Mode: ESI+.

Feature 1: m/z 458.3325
75.0444;0.60 (C3H7O2+)
97.0649;0.32 (C6H9O+)
99.0805;0.34 (C6H11O+)
113.0598;0.38 (C6H9O2+)
115.0755;0.73 (C6H11O2+)
117.0547;0.43 (C5H9O3+)
117.0911;0.41 (C6H13O2+)
131.0704;0.24 (C6H11O3+)
133.0860;1.00
173.1175;0.61 (C9H17O3+)
191.1278;0.57 (C9H19O4+)
249.1700;0.27 (C12H25O5+)
307.2120;0.14
317.1390;0.16
345.1339;0.20
359.1496;0.17
363.1447;0.20
377.1600;0.24
391.1375;0.19
405.1544;0.27
423.1642;0.35
441.3065;0.33 (C21H45O9+ loss of NH3)
Result: Likely formula C21H44O9 ([M+NH4]+, ion C21H48NO9+). Confidence 0.99. Retention 5.6 min.

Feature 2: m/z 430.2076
257.1179;0.36
271.1329;0.38 (C17H19O3+ loss of C3H13NO6)
275.1279;0.33
289.1436;0.41 (C17H21O4+ loss of C3H11NO5)
299.1282;0.40 (C18H19O4+ loss of C2H13NO5)
303.1230;0.42 (C17H19O5+ loss of C3H13NO4)
317.1385;0.58 (C18H21O5+ loss of C2H11NO4)
331.1542;0.48 (C19H23O5+ loss of CH9NO4)
335.1121;0.42 (C17H19O7+ loss of C3H13NO2)
335.1496;0.52 (C18H23O6+ loss of C2H9NO3)
345.1334;0.39 (C19H21O6+ loss of CH11NO3)
349.1276;0.42
349.1652;0.59 (C19H25O6+ loss of CH7NO3)
359.1489;0.33 (C20H23O6+ loss of H9NO3)
363.1442;0.49 (C19H23O7+ loss of CH9NO2)
367.1381;0.40
367.1760;0.40 (C19H27O7+ loss of CH5NO2)
377.1597;0.91 (C20H25O7+ loss of 2 H2O + NH3)
381.1551;0.33 (C19H25O8+ loss of CH7NO)
395.1315;0.53
395.1706;1.00 (C20H27O8+ loss of H2O + NH3)
413.1881;0.35
Result: Likely formula C20H28O9 ([M+NH4]+, ion C20H32NO9+). Confidence 0.97. Retention 5.6 min.

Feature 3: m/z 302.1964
93.0700;0.12 (C7H9+)
95.0857;0.10 (C7H11+)
107.0856;0.11 (C8H11+ loss of C7H17NO5)
119.0856;0.10 (C9H11+ loss of C6H17NO5)
137.1326;0.12 (C10H17+ loss of C5H11NO5)
139.0755;0.39 (C8H11O2+ loss of C7H17NO3)
165.0912;0.39 (C10H13O2+ loss of C5H15NO3)
175.1483;0.20 (C13H19+ loss of C2H9NO5)
193.0861;0.16
195.1381;0.42 (C12H19O2+ loss of C3H9NO3)
203.1433;0.45 (C14H19O+ loss of CH9NO4)
207.1017;0.10 (C12H15O3+ loss of C3H13NO2)
211.0967;0.26
221.1539;0.76 (C14H21O2+ loss of CH7NO3)
223.1333;0.12 (C13H19O3+ loss of C2H9NO2)
227.1279;0.12 (C12H19O4+ loss of C3H9NO)
231.1382;0.22 (C15H19O2+ loss of H9NO3)
241.1437;0.32 (C13H21O4+ loss of C2H7NO)
249.1488;0.53 (C15H21O3+ loss of 2 H2O + NH3)
267.1237;0.13
267.1593;1.00 (C15H23O4+ loss of H2O + NH3)
285.1697;0.33 (C15H25O5+ loss of NH3)
Result: The ion is C15H28NO5+. Confidence 1.00. Retention 5.7 min.

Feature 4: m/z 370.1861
215.1070;0.18
229.1225;0.25 (C15H17O2+ loss of C3H11NO5)
243.1382;0.27 (C16H19O2+ loss of C2H9NO5)
247.1332;0.17 (C15H19O3+ loss of C3H9NO4)
257.1178;0.20 (C16H17O3+ loss of C2H11NO4)
261.1125;0.14 (C15H17O4+ loss of C3H11NO3)
261.1486;0.18 (C16H21O3+ loss of C2H7NO4)
271.1332;0.26 (C17H19O3+ loss of CH9NO4)
275.1279;0.30 (C16H19O4+ loss of C2H9NO3)
289.1437;0.61 (C17H21O4+ loss of CH7NO3)
293.1384;0.21 (C16H21O5+ loss of C2H7NO2)
303.1228;0.19 (C17H19O5+ loss of CH9NO2)
307.1179;0.16 (C16H19O6+ loss of C2H9NO)
307.1541;0.43 (C17H23O5+ loss of CH5NO2)
317.1385;0.58 (C18H21O5+ loss of 2 H2O + NH3)
317.1749;0.15
321.1339;0.21 (C17H21O6+ loss of CH7NO)
335.1122;0.25
335.1492;1.00 (C18H23O6+ loss of H2O + NH3)
335.1859;0.19
353.1223;0.16
353.1598;0.72 (C18H25O7+ loss of NH3)
Result: Likely formula C18H24O7 ([M+NH4]+, ion C18H28NO7+). Confidence 0.97. Retention 5.7 min.

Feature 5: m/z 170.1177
79.0545;0.43 (C6H7+ loss of C3H9NO2)
81.0701;0.13 (C6H9+ loss of C3H7NO2)
83.0857;0.55 (C6H11+ loss of C3H5NO2)
86.0602;0.12 (C4H8NO+ loss of C5H8O)
91.0544;0.05 (C7H7+ loss of C2H9NO2)
93.0700;0.18 (C7H9+ loss of C2H7NO2)
97.1013;1.00 (C7H13+ loss of C2H3NO2)
100.0757;0.05 (C5H10NO+ loss of C4H6O)
100.1122;0.14 (C6H14N+ loss of C3H2O2)
107.0857;0.95 (C8H11+ loss of CH5NO2)
109.1014;0.10 (C8H13+ loss of CH3NO2)
111.0806;0.06 (C7H11O+ loss of C2H5NO)
117.0699;0.05 (C9H9+ loss of 2 H2O + NH3)
124.1123;0.49 (C8H14N+ loss of CH2O2)
125.0962;0.96 (C8H13O+ loss of CH3NO)
135.0805;0.41 (C9H11O+ loss of H2O + NH3)
138.0010;0.16
142.1228;0.32 (C8H16NO+ loss of CO)
152.1070;0.16 (C9H14NO+ loss of H2O)
153.0912;0.18 (C9H13O2+ loss of NH3)
170.1177;0.64 (C9H16NO2+ (precursor))
Result: The ion is C9H16NO2+. May be an in-source fragment. Confidence 1.00. Retention 5.5 min.

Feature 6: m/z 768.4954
81.0701;0.06 (C6H9+)
87.0443;0.21 (C4H7O2+)
89.0599;1.00 (C4H9O2+)
99.0806;0.17 (C6H11O+)
131.0705;0.06 (C6H11O3+)
133.0861;0.70
143.1071;0.05 (C8H15O2+)
177.1125;0.15 (C8H17O4+)
751.4721;0.04
Result: Likely formula C34H70O17 ([M+NH4]+, ion C34H74NO17+). Likely class: Organooxygen compounds. Confidence 0.92. Retention 5.6 min.
Chance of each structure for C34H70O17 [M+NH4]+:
CCC(CO)(COCCOCCOCCOCCOCCOCCOCCO)COCCOCCOCCOCCOCCOCCOCCO (in silico) (0.07)
CCC(COCCOCCOCCOCCO)(COCCOCCOCCOCCOCCO)COCCOCCOCCOCCOCCO (in silico) (0.04)
something else (0.89)

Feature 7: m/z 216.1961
104.0707;0.19 (C4H10NO2+ loss of C8H16)
114.0915;0.05 (C6H12NO+ loss of C6H14O)
142.1592;0.69 (C9H20N+ loss of C3H6O2)
170.1541;0.10 (C10H20NO+ loss of C2H6O)
181.1225;0.04
198.1490;0.09
216.1961;1.00 (C12H26NO2+ (precursor))
Result: Likely formula C12H25NO2 ([M+H]+, ion C12H26NO2+). Likely class: Carboxylic acids and derivatives. Confidence 0.95. Retention 5.6 min.

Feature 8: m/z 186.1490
79.0545;0.04 (C6H7+ loss of C4H13NO2)
81.0701;0.06 (C6H9+ loss of C4H11NO2)
83.0857;0.06 (C6H11+ loss of C4H9NO2)
91.0543;0.26 (C7H7+ loss of C3H13NO2)
93.0700;0.24 (C7H9+ loss of C3H11NO2)
95.0493;0.04 (C6H7O+ loss of C4H13NO)
95.0856;0.79 (C7H11+ loss of C3H9NO2)
100.0758;0.05 (C5H10NO+ loss of C5H10O)
104.0343;0.10
109.1013;0.84 (C8H13+ loss of C2H7NO2)
112.1121;0.06 (C7H14N+ loss of C3H6O2)
119.0856;0.55 (C9H11+ loss of CH9NO2)
134.0965;0.14 (C9H12N+ loss of CH8O2)
136.1122;0.09 (C9H14N+ loss of CH6O2)
137.0962;1.00 (C9H13O+ loss of CH7NO)
154.1228;0.34 (C9H16NO+ loss of CH4O)
186.1490;0.93 (C10H20NO2+ (precursor))
Result: The ion is C10H20NO2+. Confidence 1.00. Retention 5.7 min.

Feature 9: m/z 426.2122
225.9994;0.34
271.1331;0.24
285.1487;0.28 (C18H21O3+ loss of C3H11NO5)
313.1438;0.38 (C19H21O4+ loss of C2H11NO4)
317.1385;0.25 (C18H21O5+ loss of C3H11NO3)
327.1223;0.27 (C19H19O5+ loss of C2H13NO3)
327.1593;0.43 (C20H23O4+ loss of CH9NO4)
331.1173;0.31 (C18H19O6+ loss of C3H13NO2)
331.1543;0.38 (C19H23O5+ loss of C2H9NO3)
345.1329;0.44 (C19H21O6+ loss of C2H11NO2)
345.1703;0.59 (C20H25O5+ loss of CH7NO3)
349.1283;0.24 (C18H21O7+ loss of C3H11NO)
355.1543;0.26 (C21H23O5+ loss of H9NO3)
359.1498;0.27 (C20H23O6+ loss of CH9NO2)
363.1439;0.45 (C19H23O7+ loss of C2H9NO)
363.1812;0.26 (C20H27O6+ loss of CH5NO2)
373.1269;0.31
373.1651;0.77 (C21H25O6+ loss of 2 H2O + NH3)
391.1375;0.69
391.1757;1.00 (C21H27O7+ loss of H2O + NH3)
409.1485;0.57
409.1877;0.42
Result: The ion is C21H32NO8+. Confidence 1.00. Retention 5.6 min.

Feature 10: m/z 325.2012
83.0857;0.20 (C6H11+)
99.0806;0.20 (C6H11O+)
107.0856;0.27 (C8H11+)
119.0856;0.16 (C9H11+)
135.0805;0.19 (C9H11O+ loss of C9H18O4)
145.1013;0.20 (C11H13+ loss of C7H16O5)
147.0806;0.21 (C10H11O+ loss of C8H18O4)
159.1171;0.23 (C12H15+ loss of C6H14O5)
163.1120;0.20 (C11H15O+ loss of C7H14O4)
165.0912;0.38 (C10H13O2+ loss of C8H16O3)
175.1482;0.17 (C13H19+ loss of C5H10O5)
187.1118;0.40
203.1433;0.51 (C14H19O+ loss of C4H10O4)
205.1225;1.00 (C13H17O2+ loss of C5H12O3)
215.1069;0.21
221.1538;0.19 (C14H21O2+ loss of C4H8O3)
233.1175;0.59
249.1487;0.31 (C15H21O3+ loss of C3H8O2)
251.1279;0.61 (C14H19O4+ loss of C4H10O)
267.1597;0.16 (C15H23O4+ loss of C3H6O)
289.1440;0.16
307.1543;0.35
Result: The ion is C18H29O5+. Confidence 0.99. Retention 5.6 min.

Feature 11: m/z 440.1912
253.1235;0.23
271.1332;0.25 (C17H19O3+ loss of C4H11NO6)
299.1280;0.31 (C18H19O4+ loss of C3H11NO5)
313.1435;0.36 (C19H21O4+ loss of C2H9NO5)
317.1387;0.25 (C18H21O5+ loss of C3H9NO4)
327.1225;0.33 (C19H19O5+ loss of C2H11NO4)
327.1593;0.24 (C20H23O4+ loss of CH7NO5)
331.1538;0.27 (C19H23O5+ loss of C2H7NO4)
341.1384;0.33 (C20H21O5+ loss of CH9NO4)
341.1753;0.36
345.1332;0.44 (C19H21O6+ loss of C2H9NO3)
359.1492;0.63 (C20H23O6+ loss of CH7NO3)
359.1864;0.32
363.1443;0.30 (C19H23O7+ loss of C2H7NO2)
373.1270;0.25
377.1596;0.58 (C20H25O7+ loss of CH5NO2)
387.1430;0.61
387.1818;0.47
391.1379;0.31
405.1540;1.00 (C21H25O8+ loss of H2O + NH3)
405.1938;0.48
423.1605;0.64
Result: Likely formula C21H26O9 ([M+NH4]+, ion C21H30NO9+). Confidence 0.98. Retention 5.6 min.

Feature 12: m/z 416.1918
81.0701;0.14 (C6H9+)
109.0649;0.12 (C7H9O+)
111.0442;0.19 (C6H7O2+)
137.0599;0.30 (C8H9O2+)
149.0599;0.13 (C9H9O2+)
155.0705;0.57 (C8H11O3+)
167.0705;0.25 (C9H11O3+)
195.0654;0.38 (C10H11O4+)
213.0755;0.21 (C10H13O5+)
227.0910;0.27 (C11H15O5+ loss of C8H15NO4)
245.1020;1.00 (C11H17O6+ loss of C8H13NO3)
303.1224;0.14 (C17H19O5+ loss of C2H11NO4)
317.1380;0.13 (C18H21O5+ loss of CH9NO4)
321.1330;0.15 (C17H21O6+ loss of C2H9NO3)
331.1172;0.10 (C18H19O6+ loss of CH11NO3)
335.1483;0.17 (C18H23O6+ loss of CH7NO3)
349.1276;0.13 (C18H21O7+ loss of CH9NO2)
353.1590;0.13 (C18H25O7+ loss of CH5NO2)
363.1430;0.19
367.1379;0.11
381.1537;0.28
399.1656;0.13 (C19H27O9+ loss of NH3)
Result: Likely formula C19H26O9 ([M+NH4]+, ion C19H30NO9+). Confidence 0.97. Retention 5.5 min.

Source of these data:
Source given for the study: Ocean Environmental Samples
Acquired on: Q Exactive
This injection: method: Q Exactive
Study: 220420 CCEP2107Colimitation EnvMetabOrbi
